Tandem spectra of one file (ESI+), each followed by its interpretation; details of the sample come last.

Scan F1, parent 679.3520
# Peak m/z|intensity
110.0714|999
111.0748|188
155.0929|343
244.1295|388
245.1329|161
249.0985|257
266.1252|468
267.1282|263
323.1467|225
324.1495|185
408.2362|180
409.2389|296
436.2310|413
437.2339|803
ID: Likely formula C29H46N10O9 ([M+H]+, ion C29H47N10O9+). Class: Polypeptides. Elutes at 4.2 min.
Possible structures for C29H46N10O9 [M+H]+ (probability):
0.30 CC(C)CC(NC(=O)CNC(=O)C(CCC(N)=O)NC(=O)C(N)Cc1cnc[nH]1)C(=O)N1CCCC1C(=O)NC(CCC(N)=O)C(=O)O
0.04 CCC(C)C(NC(=O)CNC(=O)C(CCC(N)=O)NC(=O)C(N)Cc1cnc[nH]1)C(=O)N1CCCC1C(=O)NC(CCC(N)=O)C(=O)O (in silico)
0.66 something else
Peak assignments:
110.0714 C5H8N3+
155.0929 C6H11N4O+
249.0985 C11H13N4O3+
266.1252 C11H16N5O3+
324.1495 C22H18N3+
436.2310 C19H30N7O5+

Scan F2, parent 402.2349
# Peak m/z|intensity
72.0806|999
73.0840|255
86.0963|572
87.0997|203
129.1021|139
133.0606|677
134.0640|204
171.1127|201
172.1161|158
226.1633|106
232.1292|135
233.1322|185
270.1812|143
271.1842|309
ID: Likely formula C17H31N5O6 ([M+H]+, ion C17H32N5O6+). Elutes at 4.2 min.
Peak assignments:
72.0806 C4H10N+
86.0963 C5H12N+
129.1021 C6H13N2O+
133.0606 C4H9N2O3+
171.1127 C8H15N2O2+
232.1292 C9H18N3O4+
270.1812 C13H24N3O3+

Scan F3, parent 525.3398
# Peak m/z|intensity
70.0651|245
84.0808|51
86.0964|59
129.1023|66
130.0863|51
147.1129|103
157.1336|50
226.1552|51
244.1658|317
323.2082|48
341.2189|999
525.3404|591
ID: Likely formula C25H44N6O6 ([M+H]+, ion C25H45N6O6+). Class: Polypeptides. Elutes at 4.2 min.
Possible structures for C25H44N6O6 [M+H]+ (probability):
0.15 CCC(C)C(NC(=O)C(C)N)C(=O)N1CCCC1C(=O)N1CCCC1C(=O)NC(CCCCN)C(=O)O (in silico)
0.09 CC(C)CC(NC(=O)C(C)N)C(=O)N1CCCC1C(=O)N1CCCC1C(=O)NC(CCCCN)C(=O)O (in silico)
0.76 something else
Peak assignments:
70.0651 C4H8N+
84.0808 C5H10N+
86.0964 C5H12N+
129.1023 C6H13N2O+
130.0863 C6H12NO2+
147.1129 C6H15N2O2+
157.1336 C8H17N2O+
226.1552 C11H20N3O2+
244.1658 C11H22N3O3+
323.2082 C16H27N4O3+
341.2189 C16H29N4O4+
525.3404 precursor

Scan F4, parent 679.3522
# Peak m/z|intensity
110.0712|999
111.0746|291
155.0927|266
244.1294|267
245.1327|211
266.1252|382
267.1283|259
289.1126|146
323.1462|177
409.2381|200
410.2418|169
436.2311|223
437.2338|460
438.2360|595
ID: Likely formula C29H46N10O9 ([M+H]+, ion C29H47N10O9+). Class: Polypeptides. Elutes at 4.2 min.
Possible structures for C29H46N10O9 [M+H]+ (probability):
0.30 CC(C)CC(NC(=O)CNC(=O)C(CCC(N)=O)NC(=O)C(N)Cc1cnc[nH]1)C(=O)N1CCCC1C(=O)NC(CCC(N)=O)C(=O)O
0.04 CCC(C)C(NC(=O)CNC(=O)C(CCC(N)=O)NC(=O)C(N)Cc1cnc[nH]1)C(=O)N1CCCC1C(=O)NC(CCC(N)=O)C(=O)O (in silico)
0.66 something else
Peak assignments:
110.0712 C5H8N3+
155.0927 C6H11N4O+
245.1327 C19H17+
266.1252 C11H16N5O3+
289.1126 C8H15N7O5+•
323.1462 C13H19N6O4+
410.2418 C20H28N9O+
438.2360 C21H28N9O2+

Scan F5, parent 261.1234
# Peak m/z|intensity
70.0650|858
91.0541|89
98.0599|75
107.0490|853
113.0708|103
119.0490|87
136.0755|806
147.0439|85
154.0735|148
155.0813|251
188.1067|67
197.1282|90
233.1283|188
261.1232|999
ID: C14H16N2O3, seen as [M+H]+. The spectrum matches cyclo(tyrosyl-prolyl), O=C1C(Cc2ccc(O)cc2)N=C(O)C2CCCN12 (MSI level 2). Class: Organic acids and derivatives > Carboxylic acids and derivatives. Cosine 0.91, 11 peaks. Elutes at 4.2 min.
Peak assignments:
70.0650 C4H8N+ pyrrolinium (proline/pyrrolidine immonium)
98.0599 C5H8NO+
107.0490 C7H7O+ hydroxybenzyl
113.0708 C5H9N2O+
119.0490 C8H7O+
136.0755 C8H10NO+ tyrosine immonium
147.0439 C9H7O2+
154.0735 C7H10N2O2+•
155.0813 C7H11N2O2+ (*C1N=C(O)C2CCCN2C1=O)
188.1067 C12H14NO+
233.1283 C13H17N2O2+
261.1232 precursor

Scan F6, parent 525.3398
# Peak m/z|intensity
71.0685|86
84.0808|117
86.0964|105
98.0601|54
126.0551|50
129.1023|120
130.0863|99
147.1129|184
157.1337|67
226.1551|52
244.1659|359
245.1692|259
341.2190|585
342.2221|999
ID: Likely formula C25H44N6O6 ([M+H]+, ion C25H45N6O6+). Class: Polypeptides. Elutes at 4.2 min.
Possible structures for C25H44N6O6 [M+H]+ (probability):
0.10 CCC(C)C(NC(=O)C(C)N)C(=O)N1CCCC1C(=O)N1CCCC1C(=O)NC(CCCCN)C(=O)O (in silico)
0.05 CC(C)CC(NC(=O)C(C)N)C(=O)N1CCCC1C(=O)N1CCCC1C(=O)NC(CCCCN)C(=O)O (in silico)
0.85 something else
Peak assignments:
84.0808 C5H10N+
86.0964 C5H12N+
98.0601 C5H8NO+
126.0551 C6H8NO2+
129.1023 C6H13N2O+
130.0863 C6H12NO2+
147.1129 C6H15N2O2+
157.1337 C8H17N2O+
226.1551 C11H20N3O2+
244.1659 C11H22N3O3+
341.2190 C16H29N4O4+

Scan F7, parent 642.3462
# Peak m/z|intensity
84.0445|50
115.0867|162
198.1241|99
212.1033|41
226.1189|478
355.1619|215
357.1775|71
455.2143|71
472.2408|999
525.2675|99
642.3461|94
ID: Likely formula C28H47N7O10 ([M+H]+, ion C28H48N7O10+). Class: Polypeptides. Elutes at 4.2 min.
Possible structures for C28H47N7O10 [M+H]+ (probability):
0.10 CCC(C)C(NC(=O)CN)C(=O)N1CCCC1C(=O)NC(CCC(N)=O)C(=O)NC(CCC(=O)O)C(=O)NC(C(=O)O)C(C)C (in silico)
0.90 something else
Peak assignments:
84.0445 C4H6NO+
115.0867 C5H11N2O+
198.1241 C9H16N3O2+
212.1033 C9H14N3O3+
226.1189 C10H16N3O3+
355.1619 C15H23N4O6+
357.1775 C15H25N4O6+
455.2143 C20H31N4O8+
472.2408 C20H34N5O8+
642.3461 precursor

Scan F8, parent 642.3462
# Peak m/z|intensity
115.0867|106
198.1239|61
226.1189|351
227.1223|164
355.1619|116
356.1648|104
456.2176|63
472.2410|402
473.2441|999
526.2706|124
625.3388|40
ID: Likely formula C28H47N7O10 ([M+H]+, ion C28H48N7O10+). Elutes at 4.2 min.
Peak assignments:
115.0867 C5H11N2O+
198.1239 C9H16N3O2+
226.1189 C10H16N3O3+
355.1619 C15H23N4O6+

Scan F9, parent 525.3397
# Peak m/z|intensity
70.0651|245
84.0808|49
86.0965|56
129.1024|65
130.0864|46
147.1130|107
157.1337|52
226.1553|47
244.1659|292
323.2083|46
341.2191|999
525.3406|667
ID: Likely formula C25H44N6O6 ([M+H]+, ion C25H45N6O6+). Class: Polypeptides. Elutes at 4.3 min.
Possible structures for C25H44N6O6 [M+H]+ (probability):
0.15 CCC(C)C(NC(=O)C(C)N)C(=O)N1CCCC1C(=O)N1CCCC1C(=O)NC(CCCCN)C(=O)O (in silico)
0.09 CC(C)CC(NC(=O)C(C)N)C(=O)N1CCCC1C(=O)N1CCCC1C(=O)NC(CCCCN)C(=O)O (in silico)
0.76 something else
Peak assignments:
70.0651 C4H8N+
84.0808 C5H10N+
86.0965 C5H12N+
129.1024 C6H13N2O+
130.0864 C6H12NO2+
147.1130 C6H15N2O2+
157.1337 C8H17N2O+
226.1553 C11H20N3O2+
244.1659 C11H22N3O3+
323.2083 C16H27N4O3+
341.2191 C16H29N4O4+
525.3406 precursor

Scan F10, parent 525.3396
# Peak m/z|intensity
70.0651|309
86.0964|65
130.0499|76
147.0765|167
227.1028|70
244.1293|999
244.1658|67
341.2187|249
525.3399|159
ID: Likely formula C25H44N6O6 ([M+H]+, ion C25H45N6O6+). Class: Polypeptides. Elutes at 4.3 min.
Possible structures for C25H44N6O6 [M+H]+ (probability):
0.14 CCC(C)C(NC(=O)C(C)N)C(=O)N1CCCC1C(=O)N1CCCC1C(=O)NC(CCCCN)C(=O)O (in silico)
0.04 CC(C)CC(NC(=O)C(C)N)C(=O)N1CCCC1C(=O)N1CCCC1C(=O)NC(CCCCN)C(=O)O (in silico)
0.82 something else
Peak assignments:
70.0651 C4H8N+
86.0964 C5H12N+
130.0499 C5H8NO3+
147.0765 C5H11N2O3+
227.1028 C10H15N2O4+
244.1293 C10H18N3O4+
244.1658 C11H22N3O3+
341.2187 C16H29N4O4+
525.3399 precursor

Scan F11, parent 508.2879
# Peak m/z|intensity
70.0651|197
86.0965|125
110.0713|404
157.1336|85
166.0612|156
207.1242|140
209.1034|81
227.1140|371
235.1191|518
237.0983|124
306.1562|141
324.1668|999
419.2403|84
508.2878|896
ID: Likely formula C23H37N7O6 ([M+H]+, ion C23H38N7O6+). Class: Polypeptides. Elutes at 4.4 min.
Possible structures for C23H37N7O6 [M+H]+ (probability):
0.28 CC(C)CC(NC(=O)C(C)N)C(=O)N1CCCC1C(=O)NC(Cc1c[nH]cn1)C(=O)NC(C)C(=O)O
0.08 CCC(C)C(NC(=O)C(C)N)C(=O)N1CCCC1C(=O)NC(Cc1cnc[nH]1)C(=O)NC(C)C(=O)O (in silico)
0.64 something else
Peak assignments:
70.0651 C4H8N+
86.0965 C5H12N+
110.0713 C5H8N3+
157.1336 C8H17N2O+
166.0612 C7H8N3O2+
207.1242 C10H15N4O+
209.1034 C9H13N4O2+
227.1140 C9H15N4O3+
235.1191 C11H15N4O2+
237.0983 C10H13N4O3+
306.1562 C14H20N5O3+
324.1668 C14H22N5O4+
419.2403 C20H31N6O4+
508.2878 precursor

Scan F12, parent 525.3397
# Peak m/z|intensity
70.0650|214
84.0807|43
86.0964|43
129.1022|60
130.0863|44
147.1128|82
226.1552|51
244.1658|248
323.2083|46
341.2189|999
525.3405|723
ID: Likely formula C25H44N6O6 ([M+H]+, ion C25H45N6O6+). Class: Polypeptides. Elutes at 4.4 min.
Possible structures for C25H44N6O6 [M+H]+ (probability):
0.15 CCC(C)C(NC(=O)C(C)N)C(=O)N1CCCC1C(=O)N1CCCC1C(=O)NC(CCCCN)C(=O)O (in silico)
0.09 CC(C)CC(NC(=O)C(C)N)C(=O)N1CCCC1C(=O)N1CCCC1C(=O)NC(CCCCN)C(=O)O (in silico)
0.76 something else
Peak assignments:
70.0650 C4H8N+
84.0807 C5H10N+
86.0964 C5H12N+
129.1022 C6H13N2O+
130.0863 C6H12NO2+
147.1128 C6H15N2O2+
226.1552 C11H20N3O2+
244.1658 C11H22N3O3+
323.2083 C16H27N4O3+
341.2189 C16H29N4O4+
525.3405 precursor

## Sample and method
Sample origin: Bifidobacterium longum
Acquired on: Orbitrap Fusion Lumos
Preparation in this study: Culture extracted with methanol-water (4:1); reverse-phase C18 LC-MS, positive electrospray, Orbitrap Fusion Lumos.
Extract: methanol-water (4:1)
Material: culture
Time: 8 hours
Method: C18 reverse phase, positive ESI, Orbitrap Fusion Lumos
Treatment: GR-7 (bile salt hydrolase inhibitor) with cholic acid and deoxycholic acid
Study: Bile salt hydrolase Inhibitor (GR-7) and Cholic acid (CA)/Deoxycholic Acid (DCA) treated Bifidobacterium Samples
